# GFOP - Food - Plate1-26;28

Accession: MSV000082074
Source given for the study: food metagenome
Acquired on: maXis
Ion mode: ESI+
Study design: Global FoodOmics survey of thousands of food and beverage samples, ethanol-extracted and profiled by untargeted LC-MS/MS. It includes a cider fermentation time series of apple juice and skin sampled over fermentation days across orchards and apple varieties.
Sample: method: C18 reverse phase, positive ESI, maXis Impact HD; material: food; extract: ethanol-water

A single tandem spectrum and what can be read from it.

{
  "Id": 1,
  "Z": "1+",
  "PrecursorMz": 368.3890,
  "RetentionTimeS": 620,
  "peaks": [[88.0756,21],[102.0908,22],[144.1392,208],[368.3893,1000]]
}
Ion formula C24H50NO+; adduct and structure open. Confidence 1.00.
Fragment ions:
- 88.0756 C4H10NO+
- 102.0908 C5H12NO+
- 144.1392 C8H18NO+
- 368.3893 C24H50NO+ precursor
Chance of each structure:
- 6% cethexonium, CCCCCCCCCCCCCCCC[N+](C)(C)C1CCCCC1O as [M]+
- 5% N-hexadecyloctanamide, CCCCCCCCCCCCCCCCNC(=O)CCCCCCC as [M+H]+
- 89% not listed
